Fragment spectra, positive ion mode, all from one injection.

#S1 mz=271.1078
180.081(100) = C13H10N+, 182.096(20) = C13H12N+, 208.076(7) = C14H10NO+, 210.091(69) = C14H12NO+, 253.097(10) = C15H13N2O2+, 254.081(61) = C15H12NO3+, 271.108(4) = C15H15N2O3+ precursor
-> C15H14N2O3, seen as [M+H]+. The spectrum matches 10,11-Dihydro-10,11-dihydroxycarbamazepine, NC(=O)N1c2ccccc2C(O)C(O)c2ccccc21 (MSI level 2). Retention 4.9 min.

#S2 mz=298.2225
87.080(21) = C5H11O+, 89.060(100) = C4H9O2+, 131.107(34) = C7H15O2+, 133.086(45), 175.133(11), 177.112(10), 195.121(4), 239.149(8) = C10H23O6+, 263.128(8), 281.102(5), 281.138(5), 281.196(51) = C13H29O6+
-> Ion C13H32NO6+, likely [M+NH4]+ of C13H28O6; structure open. Retention 4.9 min.
Candidates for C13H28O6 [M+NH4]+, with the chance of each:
  2-[2-[2-[2-(2-propoxyethoxy)ethoxy]ethoxy]ethoxy]ethanol, CCCOCCOCCOCCOCCOCCO, p=0.46
  not listed, p=0.54

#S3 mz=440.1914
109.065(13) = C7H9O+, 123.080(16), 161.096(14) = C11H13O+, 241.122(14) = C16H17O2+, 253.123(16), 271.133(16) = C17H19O3+, 285.113(15), 299.128(21) = C18H19O4+, 313.144(24) = C19H21O4+, 317.138(22) = C18H21O5+, 331.154(17) = C19H23O5+, 341.138(28) = C20H21O5+, 341.175(14), 345.133(16) = C19H21O6+, 359.112(17) = C19H19O7+, 359.149(50) = C20H23O6+, 369.130(22), 369.174(15), 377.116(17), 377.162(38), 387.141(44), 387.182(18), 405.115(17), 405.155(100) = C21H25O8+, 405.193(14), 423.123(16), 423.168(45), 440.189(47) = C21H30NO9+ precursor
-> Ion C21H30NO9+, likely [M+NH4]+ of C21H26O9; structure open. Retention 4.9 min.

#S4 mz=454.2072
111.044(39) = C6H7O2+, 130.065(100), 131.069(73), 188.092(27) = C8H14NO4+, 189.093(31), 260.113(24) = C11H18NO6+, 261.115(31), 327.122(26) = C19H19O5+, 327.159(29) = C20H23O4+, 337.144(24) = C21H21O4+, 345.133(28) = C19H21O6+, 345.169(23) = C20H25O5+, 355.154(42) = C21H23O5+, 359.150(24) = C20H23O6+, 373.127(52), 373.166(73) = C21H25O6+, 375.184(23), 383.149(33) = C22H23O6+, 391.133(64), 391.185(36) = C17H29NO9+•, 401.120(36), 401.163(71), 418.168(42), 419.131(76), 419.171(97) = C22H27O8+, 436.183(55), 437.142(59), 437.185(44)
-> The ion is C22H32NO9+. Retention 5.0 min.

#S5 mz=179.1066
79.054(2) = C6H7+, 81.070(2) = C6H9+, 91.054(5) = C7H7+, 93.070(7) = C7H9+, 95.049(4) = C6H7O+, 105.070(9) = C8H9+, 107.086(20) = C8H11+, 109.065(2) = C7H9O+, 109.101(3) = C8H13+, 119.085(5) = C9H11+, 121.065(3) = C8H9O+, 123.044(2) = C7H7O2+, 123.080(2), 123.117(2) = C9H15+, 133.065(3) = C9H9O+, 133.101(37), 135.117(3) = C10H15+, 137.060(3) = C8H9O2+, 137.096(4) = C9H13O+, 151.112(4) = C10H15O+, 161.060(2), 161.096(21) = C11H13O+, 179.107(100) = C11H15O2+ precursor
-> The ion is C11H15O2+. Possibly formed in the source. Retention 5.0 min.

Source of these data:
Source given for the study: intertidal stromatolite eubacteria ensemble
Acquired on: Q Exactive
Study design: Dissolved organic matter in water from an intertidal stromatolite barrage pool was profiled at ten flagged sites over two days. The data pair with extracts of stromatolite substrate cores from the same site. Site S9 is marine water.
Run details: material: pool water (dissolved organic matter); site: S6; method: C18 reverse phase, positive ESI, Q Exactive; setting: stromatolite barrage pool
Data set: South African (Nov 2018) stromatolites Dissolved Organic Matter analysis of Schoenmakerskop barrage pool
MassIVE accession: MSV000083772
